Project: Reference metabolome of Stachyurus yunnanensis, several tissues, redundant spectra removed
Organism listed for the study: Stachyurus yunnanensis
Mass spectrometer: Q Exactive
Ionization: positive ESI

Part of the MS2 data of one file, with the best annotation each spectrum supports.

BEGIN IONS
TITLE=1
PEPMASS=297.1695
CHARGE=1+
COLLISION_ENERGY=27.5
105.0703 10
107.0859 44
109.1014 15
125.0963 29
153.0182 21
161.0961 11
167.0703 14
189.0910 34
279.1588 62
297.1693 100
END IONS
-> The ion is C16H25O5+. Confidence 0.91.
Peak formulas, by exact mass: 105.0703 C8H9+ loss of C8H16O5; 107.0859 C8H11+ loss of C8H14O5; 109.1014 C8H13+ loss of C8H12O5; 125.0963 C8H13O+ loss of C8H12O4; 153.0182 C7H5O4+ loss of C9H20O; 161.0961 C11H13O+ loss of C5H12O4; 167.0703 C9H11O3+ loss of C7H14O2; 279.1588 C16H23O4+ loss of H2O; 297.1693 C16H25O5+ (precursor)

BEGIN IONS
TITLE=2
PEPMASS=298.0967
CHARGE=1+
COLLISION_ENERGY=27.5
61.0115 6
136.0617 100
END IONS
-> 5'-methylthioadenosine, C11H15N5O3S, [M+H]+, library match (level 2). SMILES CSCC1OC(n2cnc3c(N)ncnc32)C(O)C1O Stereochemistry is not determined. Belongs to Nucleosides, nucleotides, and analogues / 5-deoxyribonucleosides.
Peak formulas, by exact mass: 61.0115 C2H5S+; 136.0617 C5H6N5+ protonated adenine

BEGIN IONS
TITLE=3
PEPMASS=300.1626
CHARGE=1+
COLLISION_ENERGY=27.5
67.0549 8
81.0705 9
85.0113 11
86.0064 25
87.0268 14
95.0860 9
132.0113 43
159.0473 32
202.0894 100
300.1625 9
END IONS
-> Ion C15H26NO3S+, likely [M+H]+ of C15H25NO3S; structure open. Likely class: Carboxylic acids and derivatives. Confidence 0.80.
Peak formulas, by exact mass: 67.0549 C5H7+; 81.0705 C6H9+; 85.0113 C4H5S+; 86.0064 C3H4NS+; 87.0268 C4H7S+; 95.0860 C7H11+; 132.0113 C4H6NO2S+ loss of C11H20O; 159.0473 C7H11O2S+ loss of C8H15NO; 202.0894 C9H16NO2S+ loss of C6H10O; 300.1625 C15H26NO3S+ (precursor)

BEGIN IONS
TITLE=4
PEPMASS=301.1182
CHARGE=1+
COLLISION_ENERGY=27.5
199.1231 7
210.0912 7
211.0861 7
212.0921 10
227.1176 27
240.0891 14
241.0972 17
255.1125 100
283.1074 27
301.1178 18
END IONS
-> Ion C16H17N2O4+, likely [M+H]+ of C16H16N2O4; structure open. Confidence 0.90.
Peak formulas, by exact mass: 199.1231 C13H15N2+ loss of C3H2O4; 210.0912 C14H12NO+ loss of C2H5NO3; 211.0861 C13H11N2O+ loss of C3H6O3; 212.0921 C10H14NO4+ loss of C6H3N; 227.1176 C14H15N2O+ loss of C2H2O3; 240.0891 C14H12N2O2+•; 241.0972 C14H13N2O2+ loss of C2H4O2; 255.1125 C15H15N2O2+ loss of CH2O2; 283.1074 C16H15N2O3+ loss of H2O; 301.1178 C16H17N2O4+ (precursor)

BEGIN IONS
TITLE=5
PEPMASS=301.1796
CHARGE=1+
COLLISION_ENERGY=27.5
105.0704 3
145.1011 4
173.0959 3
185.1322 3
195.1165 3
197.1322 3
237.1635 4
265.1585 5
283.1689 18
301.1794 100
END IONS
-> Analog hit: 5,9-dimethyltetracyclo[11.2.1.0,.0,]hexadecane-5,14-dicarboxylic acid | CC1(C(=O)O)CCCC2(C)C3CCC4CC3(CCC12)CC4C(=O)O | [M+H-H2O]+ | delta -16.0313 | -CH4. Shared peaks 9, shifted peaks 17. That gives C19H25O3+. The link is tentative.
Peak formulas, by exact mass: 105.0704 C8H9+ loss of C11H16O3; 145.1011 C11H13+ loss of C8H12O3; 173.0959 C12H13O+ loss of C7H12O2; 185.1322 C14H17+ loss of C5H8O3; 195.1165 C15H15+ loss of C4H10O3; 197.1322 C15H17+ loss of C4H8O3; 237.1635 C18H21+ loss of CH2O2 + H2O; 265.1585 C19H21O+ loss of 2 H2O; 283.1689 C19H23O2+ loss of H2O; 301.1794 C19H25O3+ (precursor)

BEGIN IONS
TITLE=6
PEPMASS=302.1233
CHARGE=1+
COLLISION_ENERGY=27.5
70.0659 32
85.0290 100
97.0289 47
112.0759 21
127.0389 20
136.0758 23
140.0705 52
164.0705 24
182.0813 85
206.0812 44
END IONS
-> The ion is C13H20NO7+. Confidence 0.99.
Peak formulas, by exact mass: 70.0659 C4H8N+; 85.0290 C4H5O2+; 97.0289 C5H5O2+; 112.0759 C6H10NO+ loss of C7H10O6; 127.0389 C6H7O3+ loss of C7H13NO4; 136.0758 C8H10NO+ loss of C5H10O6; 140.0705 C7H10NO2+ loss of C6H10O5; 164.0705 C9H10NO2+ loss of C4H10O5; 182.0813 C9H12NO3+ loss of C4H8O4; 206.0812 C11H12NO3+ loss of C2H8O4

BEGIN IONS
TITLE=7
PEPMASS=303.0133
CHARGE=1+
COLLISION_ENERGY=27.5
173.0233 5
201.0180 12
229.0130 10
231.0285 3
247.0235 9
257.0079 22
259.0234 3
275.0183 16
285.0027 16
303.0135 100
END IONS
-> [M+H]+, C14H6O8, c12c3oc(=O)c4cc(O)c(O)c(oc(=O)c1cc(O)c3O)c42, Ellagic acid [level 2]. Belongs to Phenylpropanoids and polyketides > Tannins.
Peak formulas, by exact mass: 231.0285 C12H7O5+ loss of C2O3; 247.0235 C12H7O6+ loss of C2O2; 259.0234 C13H7O6+ loss of CO2; 275.0183 C13H7O7+ loss of CO; 303.0135 C14H7O8+ (precursor)

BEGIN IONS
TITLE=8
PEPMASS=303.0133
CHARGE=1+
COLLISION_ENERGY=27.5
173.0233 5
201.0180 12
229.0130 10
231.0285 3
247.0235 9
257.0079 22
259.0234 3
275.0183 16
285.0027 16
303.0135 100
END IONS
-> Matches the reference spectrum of Ellagic acid. Formula C14H6O8, ion [M+H]+, structure O=c1oc2c(O)c(O)cc3c(=O)oc4c(O)c(O)cc1c4c23. Belongs to Phenylpropanoids and polyketides / Tannins.
Peak formulas, by exact mass: 231.0285 C12H7O5+ loss of C2O3; 247.0235 C12H7O6+ loss of C2O2; 259.0234 C13H7O6+ loss of CO2; 275.0183 C13H7O7+ loss of CO; 303.0135 C14H7O8+ (precursor)

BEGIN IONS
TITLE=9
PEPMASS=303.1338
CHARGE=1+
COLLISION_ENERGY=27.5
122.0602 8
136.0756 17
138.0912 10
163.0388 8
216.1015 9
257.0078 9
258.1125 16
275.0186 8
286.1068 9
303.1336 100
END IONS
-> The ion is C16H19N2O4+. Confidence 0.99.
Peak formulas, by exact mass: 122.0602 C7H8NO+ loss of C9H11NO3; 136.0756 C8H10NO+ loss of C8H9NO3; 138.0912 C8H12NO+ loss of C8H7NO3; 163.0388 C9H7O3+ loss of C7H12N2O; 216.1015 C13H14NO2+ loss of C3H5NO2; 258.1125 C15H16NO3+ loss of CH3NO; 286.1068 C16H16NO4+ loss of NH3; 303.1336 C16H19N2O4+ (precursor)

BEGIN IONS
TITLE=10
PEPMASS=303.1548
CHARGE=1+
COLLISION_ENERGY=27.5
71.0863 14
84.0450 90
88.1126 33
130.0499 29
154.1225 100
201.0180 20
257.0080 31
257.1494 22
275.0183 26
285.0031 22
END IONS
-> Ion C13H23N2O6+, likely [M+H]+ of C13H22N2O6; structure open. Likely class: Carboxylic acids and derivatives. Confidence 0.98.
Peak formulas, by exact mass: 71.0863 C5H11+; 84.0450 C4H6NO+; 88.1126 C5H14N+; 130.0499 C5H8NO3+ loss of C8H15NO3; 154.1225 C9H16NO+ loss of C4H7NO5; 257.1494 C12H21N2O4+ loss of CH2O2

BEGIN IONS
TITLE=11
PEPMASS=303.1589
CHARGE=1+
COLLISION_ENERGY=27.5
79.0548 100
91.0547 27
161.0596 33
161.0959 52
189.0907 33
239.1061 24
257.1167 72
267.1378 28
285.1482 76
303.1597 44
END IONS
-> The ion is C18H23O4+. Confidence 1.00.
Peak formulas, by exact mass: 79.0548 C6H7+; 91.0547 C7H7+; 161.0596 C10H9O2+ loss of C8H14O2; 161.0959 C11H13O+ loss of C7H10O3; 189.0907 C12H13O2+ loss of C6H10O2; 239.1061 C16H15O2+ loss of C2H8O2; 257.1167 C16H17O3+ loss of C2H6O; 267.1378 C18H19O2+ loss of 2 H2O; 285.1482 C18H21O3+ loss of H2O; 303.1597 C18H23O4+ (precursor)

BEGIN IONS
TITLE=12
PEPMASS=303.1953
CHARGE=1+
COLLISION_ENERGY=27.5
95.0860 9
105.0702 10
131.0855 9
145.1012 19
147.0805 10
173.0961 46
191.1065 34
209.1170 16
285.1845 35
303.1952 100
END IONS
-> The ion is C19H27O3+. Confidence 1.00.
Peak formulas, by exact mass: 95.0860 C7H11+; 105.0702 C8H9+ loss of C11H18O3; 131.0855 C10H11+ loss of C9H16O3; 145.1012 C11H13+ loss of C8H14O3; 147.0805 C10H11O+ loss of C9H16O2; 173.0961 C12H13O+ loss of C7H14O2; 191.1065 C12H15O2+ loss of C7H12O; 209.1170 C12H17O3+ loss of C7H10; 285.1845 C19H25O2+ loss of H2O; 303.1952 C19H27O3+ (precursor)

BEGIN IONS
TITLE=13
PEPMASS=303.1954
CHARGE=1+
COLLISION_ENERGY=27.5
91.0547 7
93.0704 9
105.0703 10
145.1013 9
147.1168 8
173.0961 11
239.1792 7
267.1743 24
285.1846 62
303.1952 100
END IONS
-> Level 3: related to the [M+H-H2O]+ ion of Gitoxigenin, CC12CCC(O)CC1CCC1C2CCC2(C)C(C3=CC(=O)OC3)C(O)CC12O, with -C4H6O (-70.0419 Da). 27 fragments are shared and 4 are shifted. Ion formula C19H27O3+. The formula is firmer than the structure.
Peak formulas, by exact mass: 91.0547 C7H7+; 93.0704 C7H9+; 105.0703 C8H9+ loss of C11H18O3; 145.1013 C11H13+ loss of C8H14O3; 147.1168 C11H15+ loss of C8H12O3; 239.1792 C18H23+ loss of CH2O2 + H2O; 267.1743 C19H23O+ loss of 2 H2O; 285.1846 C19H25O2+ loss of H2O; 303.1952 C19H27O3+ (precursor)

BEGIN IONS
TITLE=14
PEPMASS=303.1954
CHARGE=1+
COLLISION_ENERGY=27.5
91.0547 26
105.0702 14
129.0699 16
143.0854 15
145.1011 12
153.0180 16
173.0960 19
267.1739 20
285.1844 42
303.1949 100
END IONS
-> The ion is C19H27O3+. Confidence 1.00.
Candidates for C19H26O3 [M+H]+, with the chance of each: 37% formestane, CC12CCC3C(CCC4=C(O)C(=O)CCC43C)C1CCC2=O; 8% 7-Keto-dehydroepiandrosterone, CC12CCC3C(C(=O)C=C4CC(O)CCC43C)C1CCC2=O; 4% CC12CCC3C(=CC(=O)C4CC(O)CCC43C)C1CCC2=O (in silico); 51% something else
Peak formulas, by exact mass: 91.0547 C7H7+; 105.0702 C8H9+ loss of C11H18O3; 129.0699 C10H9+ loss of C9H18O3; 143.0854 C11H11+ loss of C8H16O3; 145.1011 C11H13+ loss of C8H14O3; 173.0960 C12H13O+ loss of C7H14O2; 267.1739 C19H23O+ loss of 2 H2O; 285.1844 C19H25O2+ loss of H2O; 303.1949 C19H27O3+ (precursor)

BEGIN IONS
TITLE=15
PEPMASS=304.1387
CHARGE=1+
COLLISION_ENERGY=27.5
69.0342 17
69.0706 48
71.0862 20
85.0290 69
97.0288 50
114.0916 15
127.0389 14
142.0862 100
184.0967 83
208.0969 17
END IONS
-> The ion is C13H22NO7+. Confidence 0.98.
Peak formulas, by exact mass: 69.0342 C4H5O+; 69.0706 C5H9+; 71.0862 C5H11+; 85.0290 C4H5O2+; 97.0288 C5H5O2+; 114.0916 C6H12NO+ loss of C7H10O6; 127.0389 C6H7O3+ loss of C7H15NO4; 142.0862 C7H12NO2+ loss of C6H10O5; 184.0967 C9H14NO3+ loss of C4H8O4; 208.0969 C11H14NO3+ loss of C2H8O4

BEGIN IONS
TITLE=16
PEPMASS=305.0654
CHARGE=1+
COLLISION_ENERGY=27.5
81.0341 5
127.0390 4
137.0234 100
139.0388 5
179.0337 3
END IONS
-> Ion C15H13O7+, likely [M+H]+ of C15H12O7; structure open. Confidence 0.99.
Candidates for C15H12O7 [M+H]+, with the chance of each: 12% O=C1C(O)=C(c2ccc(O)c(O)c2)OC2CC(O)=CC(O)=C12; 6% O=C1c2ccc(O)cc2OC(c2c(O)cc(O)cc2O)C1O (in silico); 3% Dihydrorobinetin, O=C1c2ccc(O)cc2OC(c2cc(O)c(O)c(O)c2)C1O; 79% something else
Peak formulas, by exact mass: 81.0341 C5H5O+; 137.0234 C7H5O3+ loss of C8H8O4; 139.0388 C7H7O3+ loss of C8H6O4

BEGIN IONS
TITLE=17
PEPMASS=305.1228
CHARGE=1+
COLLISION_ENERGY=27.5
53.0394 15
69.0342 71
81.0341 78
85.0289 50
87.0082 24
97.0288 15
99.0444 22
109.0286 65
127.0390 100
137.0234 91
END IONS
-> The ion is C13H21O8+. Confidence 0.99.
Peak formulas, by exact mass: 53.0394 C4H5+; 69.0342 C4H5O+; 81.0341 C5H5O+; 85.0289 C4H5O2+; 87.0082 C3H3O3+; 97.0288 C5H5O2+; 99.0444 C5H7O2+; 109.0286 C6H5O2+ loss of C7H16O6; 127.0390 C6H7O3+ loss of C7H14O5; 137.0234 C7H5O3+ loss of C6H16O5

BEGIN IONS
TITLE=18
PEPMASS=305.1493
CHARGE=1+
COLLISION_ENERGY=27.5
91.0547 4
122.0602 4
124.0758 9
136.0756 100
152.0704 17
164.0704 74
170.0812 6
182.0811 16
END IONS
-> The ion is C16H21N2O4+. Likely class: Pyridines and derivatives. Confidence 1.00.
Peak formulas, by exact mass: 122.0602 C7H8NO+ loss of C9H13NO3; 124.0758 C7H10NO+ loss of C9H11NO3; 136.0756 C8H10NO+ loss of C8H11NO3; 152.0704 C8H10NO2+ loss of C8H11NO2; 164.0704 C9H10NO2+ loss of C7H11NO2; 170.0812 C8H12NO3+ loss of C8H9NO; 182.0811 C9H12NO3+ loss of C7H9NO

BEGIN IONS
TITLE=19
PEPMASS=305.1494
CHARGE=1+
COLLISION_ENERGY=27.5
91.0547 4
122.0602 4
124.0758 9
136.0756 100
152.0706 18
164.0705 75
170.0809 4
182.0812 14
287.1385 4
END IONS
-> The ion is C16H21N2O4+. Likely class: Pyridines and derivatives. Confidence 1.00.
Peak formulas, by exact mass: 124.0758 C7H10NO+ loss of C9H11NO3; 136.0756 C8H10NO+ loss of C8H11NO3; 152.0706 C8H10NO2+ loss of C8H11NO2; 164.0705 C9H10NO2+ loss of C7H11NO2; 182.0812 C9H12NO3+ loss of C7H9NO; 287.1385 C16H19N2O3+ loss of H2O

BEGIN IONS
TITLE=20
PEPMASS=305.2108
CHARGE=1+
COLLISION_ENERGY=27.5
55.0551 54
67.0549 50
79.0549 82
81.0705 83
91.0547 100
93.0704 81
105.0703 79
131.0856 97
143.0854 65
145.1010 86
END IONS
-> The ion is C19H29O3+. Confidence 1.00.
Peak formulas, by exact mass: 55.0551 C4H7+; 67.0549 C5H7+; 79.0549 C6H7+; 81.0705 C6H9+; 91.0547 C7H7+; 93.0704 C7H9+; 105.0703 C8H9+; 131.0856 C10H11+ loss of C9H18O3; 143.0854 C11H11+ loss of C8H18O3; 145.1010 C11H13+ loss of C8H16O3

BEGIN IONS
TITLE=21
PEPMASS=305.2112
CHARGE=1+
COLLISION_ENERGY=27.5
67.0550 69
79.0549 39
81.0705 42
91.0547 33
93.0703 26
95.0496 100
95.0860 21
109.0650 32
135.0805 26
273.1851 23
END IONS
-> The ion is C19H29O3+. Confidence 1.00.
Peak formulas, by exact mass: 67.0550 C5H7+; 79.0549 C6H7+; 81.0705 C6H9+; 91.0547 C7H7+; 93.0703 C7H9+; 95.0496 C6H7O+; 95.0860 C7H11+; 109.0650 C7H9O+ loss of C12H20O2; 135.0805 C9H11O+ loss of C10H18O2; 273.1851 C18H25O2+ loss of CH4O

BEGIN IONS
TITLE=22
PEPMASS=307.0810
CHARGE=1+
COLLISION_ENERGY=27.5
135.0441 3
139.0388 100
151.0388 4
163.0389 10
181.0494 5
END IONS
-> C15H14O7, seen as [M+H]+. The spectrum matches Epigallocatechin, Oc1cc(O)c2c(c1)OC(c1cc(O)c(O)c(O)c1)C(O)C2 (MSI level 2).
Peak formulas, by exact mass: 135.0441 C8H7O2+ loss of C7H8O5; 139.0388 C7H7O3+ loss of C8H8O4; 151.0388 C8H7O3+ loss of C7H8O4; 163.0389 C9H7O3+ loss of C6H8O4; 181.0494 C9H9O4+ (*C1Oc2cc(O)cc(O)c2CC1O)

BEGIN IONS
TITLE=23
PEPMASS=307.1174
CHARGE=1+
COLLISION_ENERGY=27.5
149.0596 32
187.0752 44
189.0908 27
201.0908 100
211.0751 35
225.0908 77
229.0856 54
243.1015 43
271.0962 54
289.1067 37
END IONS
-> Ion C16H19O6+, likely [M+H]+ of C16H18O6; structure open. Confidence 0.72.
Peak formulas, by exact mass: 149.0596 C9H9O2+ loss of C7H10O4; 187.0752 C12H11O2+ loss of C4H8O4; 189.0908 C12H13O2+ loss of C4H6O4; 201.0908 C13H13O2+ loss of C3H6O4; 211.0751 C14H11O2+ loss of C2H8O4; 225.0908 C15H13O2+ loss of CH6O4; 229.0856 C14H13O3+ loss of C2H6O3; 243.1015 C15H15O3+ loss of CH2O2 + H2O; 271.0962 C16H15O4+ loss of 2 H2O; 289.1067 C16H17O5+ loss of H2O

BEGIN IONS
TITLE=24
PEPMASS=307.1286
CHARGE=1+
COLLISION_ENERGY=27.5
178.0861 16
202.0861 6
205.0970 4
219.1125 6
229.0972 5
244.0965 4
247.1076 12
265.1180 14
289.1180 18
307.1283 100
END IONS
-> The ion is C15H19N2O5+. Confidence 0.98.
Peak formulas, by exact mass: 178.0861 C10H12NO2+ loss of C5H7NO3; 202.0861 C12H12NO2+ loss of C3H7NO3; 205.0970 C11H13N2O2+ loss of C4H6O3; 219.1125 C12H15N2O2+ loss of C3H4O3; 229.0972 C13H13N2O2+ loss of C2H6O3; 244.0965 C14H14NO3+ loss of CH5NO2; 247.1076 C13H15N2O3+ loss of C2H4O2; 265.1180 C13H17N2O4+ loss of C2H2O; 289.1180 C15H17N2O4+ loss of H2O; 307.1283 C15H19N2O5+ (precursor)

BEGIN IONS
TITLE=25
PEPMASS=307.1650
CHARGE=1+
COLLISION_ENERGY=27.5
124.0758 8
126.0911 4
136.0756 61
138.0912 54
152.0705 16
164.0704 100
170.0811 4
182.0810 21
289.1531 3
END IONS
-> The ion is C16H23N2O4+. Confidence 0.99.
Peak formulas, by exact mass: 124.0758 C7H10NO+ loss of C9H13NO3; 126.0911 C7H12NO+ loss of C9H11NO3; 136.0756 C8H10NO+ loss of C8H13NO3; 138.0912 C8H12NO+ loss of C8H11NO3; 152.0705 C8H10NO2+ loss of C8H13NO2; 164.0704 C9H10NO2+ loss of C7H13NO2; 170.0811 C8H12NO3+ loss of C8H11NO; 182.0810 C9H12NO3+ loss of C7H11NO

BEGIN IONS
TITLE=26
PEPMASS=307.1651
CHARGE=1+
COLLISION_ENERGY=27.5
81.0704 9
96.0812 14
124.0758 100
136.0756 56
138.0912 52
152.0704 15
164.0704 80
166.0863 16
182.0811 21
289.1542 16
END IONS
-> Ion formula probably C16H23N2O4+. Confidence 0.72.
Peak formulas, by exact mass: 81.0704 C6H9+; 96.0812 C6H10N+; 124.0758 C7H10NO+ loss of C9H13NO3; 136.0756 C8H10NO+ loss of C8H13NO3; 138.0912 C8H12NO+ loss of C8H11NO3; 152.0704 C8H10NO2+ loss of C8H13NO2; 164.0704 C9H10NO2+ loss of C7H13NO2; 166.0863 C9H12NO2+ loss of C7H11NO2; 182.0811 C9H12NO3+ loss of C7H11NO; 289.1542 C16H21N2O3+ loss of H2O

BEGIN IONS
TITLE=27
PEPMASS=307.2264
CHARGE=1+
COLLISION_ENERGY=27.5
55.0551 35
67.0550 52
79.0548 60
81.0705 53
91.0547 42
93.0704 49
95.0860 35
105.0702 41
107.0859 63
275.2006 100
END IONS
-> The ion is C19H31O3+. Confidence 1.00.
Peak formulas, by exact mass: 55.0551 C4H7+; 67.0550 C5H7+; 79.0548 C6H7+; 81.0705 C6H9+; 91.0547 C7H7+; 93.0704 C7H9+; 95.0860 C7H11+; 105.0702 C8H9+; 107.0859 C8H11+; 275.2006 C18H27O2+ loss of CH4O

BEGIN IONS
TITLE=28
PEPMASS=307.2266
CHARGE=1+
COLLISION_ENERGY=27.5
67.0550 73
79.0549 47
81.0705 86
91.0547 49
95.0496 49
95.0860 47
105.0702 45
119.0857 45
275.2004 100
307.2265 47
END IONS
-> The ion is C19H31O3+. Confidence 1.00.
Candidates for C19H30O3 [M+H]+, with the chance of each: 10% CCC=CCC1C(=O)C=CC1CCCCCCCC(=O)OC; 90% something else
Peak formulas, by exact mass: 67.0550 C5H7+; 79.0549 C6H7+; 81.0705 C6H9+; 91.0547 C7H7+; 95.0496 C6H7O+; 95.0860 C7H11+; 105.0702 C8H9+; 119.0857 C9H11+ loss of C10H20O3; 275.2004 C18H27O2+ loss of CH4O; 307.2265 C19H31O3+ (precursor)

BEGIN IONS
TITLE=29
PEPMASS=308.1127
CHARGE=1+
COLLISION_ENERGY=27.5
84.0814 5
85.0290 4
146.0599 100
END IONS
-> The ion is C15H18NO6+. Confidence 1.00.
Peak formulas, by exact mass: 84.0814 C5H10N+; 146.0599 C9H8NO+ loss of C6H10O5

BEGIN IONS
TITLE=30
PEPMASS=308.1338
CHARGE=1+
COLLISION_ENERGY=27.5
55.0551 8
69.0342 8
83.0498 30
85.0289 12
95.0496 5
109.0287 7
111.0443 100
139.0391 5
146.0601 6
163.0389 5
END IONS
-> Ion C12H22NO8+, likely [M+NH4]+ of C12H18O8; structure open. Likely class: Organooxygen compounds. Confidence 0.97.
Candidates for C12H18O8 [M+NH4]+, with the chance of each: 8% OCc1ccc(COC2OC(CO)C(O)C(O)C2O)o1; 4% OCc1occc1COC1OC(CO)C(O)C(O)C1O; 88% something else
Peak formulas, by exact mass: 55.0551 C4H7+; 69.0342 C4H5O+; 83.0498 C5H7O+; 85.0289 C4H5O2+; 95.0496 C6H7O+; 109.0287 C6H5O2+ loss of C6H17NO6; 111.0443 C6H7O2+ loss of C6H15NO6; 139.0391 C7H7O3+ loss of C5H15NO5; 163.0389 C9H7O3+ loss of C3H15NO5

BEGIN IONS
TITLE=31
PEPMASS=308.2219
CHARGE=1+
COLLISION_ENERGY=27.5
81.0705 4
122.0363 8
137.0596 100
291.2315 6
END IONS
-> [M+H]+, C18H29NO3, COc1cc(CNC(=O)CCCCCCC(C)C)ccc1O, Dihydrocapsaicin [level 2] The isomer n-vanillyldecanamide (CCCCCCCCCC(=O)NCc1ccc(O)c(OC)c1) fits about as well.
Peak formulas, by exact mass: 81.0705 C6H9+; 137.0596 C8H9O2+ loss of C10H21NO

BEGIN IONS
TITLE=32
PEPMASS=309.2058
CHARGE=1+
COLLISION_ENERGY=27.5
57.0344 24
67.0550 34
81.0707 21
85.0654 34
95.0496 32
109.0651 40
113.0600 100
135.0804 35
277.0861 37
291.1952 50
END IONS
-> The ion is C18H29O4+. Confidence 0.97.
Peak formulas, by exact mass: 57.0344 C3H5O+; 67.0550 C5H7+; 81.0707 C6H9+; 85.0654 C5H9O+; 95.0496 C6H7O+; 109.0651 C7H9O+; 113.0600 C6H9O2+ loss of C12H20O2; 135.0804 C9H11O+ loss of C9H18O3; 291.1952 C18H27O3+ loss of H2O

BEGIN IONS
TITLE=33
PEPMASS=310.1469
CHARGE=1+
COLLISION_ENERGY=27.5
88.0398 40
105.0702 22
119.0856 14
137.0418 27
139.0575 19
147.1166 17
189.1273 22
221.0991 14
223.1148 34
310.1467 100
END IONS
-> The ion is C16H24NO3S+. Confidence 0.97.
Peak formulas, by exact mass: 88.0398 C3H6NO2+; 105.0702 C8H9+; 119.0856 C9H11+ loss of C7H13NO3S; 137.0418 C8H9S+ loss of C8H15NO3; 139.0575 C8H11S+ loss of C8H13NO3; 147.1166 C11H15+ loss of C5H9NO3S; 189.1273 C13H17O+ loss of C3H7NO2S; 221.0991 C13H17OS+ loss of C3H7NO2; 223.1148 C13H19OS+ loss of C3H5NO2; 310.1467 C16H24NO3S+ (precursor)

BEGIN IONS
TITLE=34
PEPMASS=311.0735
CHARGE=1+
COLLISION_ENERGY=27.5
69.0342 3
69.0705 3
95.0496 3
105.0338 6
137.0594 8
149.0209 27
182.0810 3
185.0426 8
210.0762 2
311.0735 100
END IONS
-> Ion C12H16NaO8+, likely [M+Na]+ of C12H16O8; structure open. Confidence 0.99.
Peak formulas, by exact mass: 69.0342 C4H5O+; 69.0705 C5H9+; 95.0496 C6H7O+; 105.0338 C7H5O+; 137.0594 C8H9O2+ loss of C4H7NaO6; 149.0209 C6H6NaO3+ loss of C6H10O5; 185.0426 C6H10NaO5+ loss of C6H6O3; 311.0735 C12H16NaO8+ (precursor)

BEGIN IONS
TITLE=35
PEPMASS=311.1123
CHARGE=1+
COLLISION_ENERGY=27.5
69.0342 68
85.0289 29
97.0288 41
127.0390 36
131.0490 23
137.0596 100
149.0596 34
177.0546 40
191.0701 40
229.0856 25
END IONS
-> The ion is C15H19O7+. Confidence 0.98.
Peak formulas, by exact mass: 69.0342 C4H5O+; 85.0289 C4H5O2+; 97.0288 C5H5O2+; 127.0390 C6H7O3+ loss of C9H12O4; 131.0490 C9H7O+ loss of C6H12O6; 137.0596 C8H9O2+ loss of C7H10O5; 149.0596 C9H9O2+ loss of C6H10O5; 177.0546 C10H9O3+ loss of C5H10O4; 191.0701 C11H11O3+ loss of C4H8O4; 229.0856 C14H13O3+ loss of CH6O4

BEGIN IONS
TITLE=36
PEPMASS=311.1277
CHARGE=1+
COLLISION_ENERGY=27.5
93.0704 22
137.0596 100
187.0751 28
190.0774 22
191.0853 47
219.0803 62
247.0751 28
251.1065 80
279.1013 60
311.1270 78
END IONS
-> The ion is C19H19O4+. Confidence 1.00.
Peak formulas, by exact mass: 93.0704 C7H9+; 137.0596 C8H9O2+ loss of C11H10O2; 187.0751 C12H11O2+ loss of C7H8O2; 190.0774 C15H10+•; 191.0853 C15H11+ loss of C4H8O4; 219.0803 C16H11O+ loss of C3H8O3; 247.0751 C17H11O2+ loss of C2H8O2; 251.1065 C17H15O2+ loss of C2H4O2; 279.1013 C18H15O3+ loss of CH4O; 311.1270 C19H19O4+ (precursor)

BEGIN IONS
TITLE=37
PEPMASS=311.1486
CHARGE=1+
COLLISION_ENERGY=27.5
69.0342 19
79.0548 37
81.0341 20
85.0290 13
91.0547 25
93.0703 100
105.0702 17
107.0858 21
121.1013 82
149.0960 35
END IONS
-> The ion is C16H23O6+. Confidence 0.99.
Peak formulas, by exact mass: 69.0342 C4H5O+; 79.0548 C6H7+; 81.0341 C5H5O+; 85.0290 C4H5O2+; 91.0547 C7H7+; 93.0703 C7H9+; 105.0702 C8H9+; 107.0858 C8H11+; 121.1013 C9H13+ loss of C7H10O6; 149.0960 C10H13O+ loss of C6H10O5

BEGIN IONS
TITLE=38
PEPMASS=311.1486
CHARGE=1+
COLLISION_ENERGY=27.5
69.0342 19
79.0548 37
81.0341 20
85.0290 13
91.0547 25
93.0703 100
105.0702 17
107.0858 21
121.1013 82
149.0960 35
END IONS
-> The ion is C16H23O6+. Confidence 0.99.
Peak formulas, by exact mass: 69.0342 C4H5O+; 79.0548 C6H7+; 81.0341 C5H5O+; 85.0290 C4H5O2+; 91.0547 C7H7+; 93.0703 C7H9+; 105.0702 C8H9+; 107.0858 C8H11+; 121.1013 C9H13+ loss of C7H10O6; 149.0960 C10H13O+ loss of C6H10O5
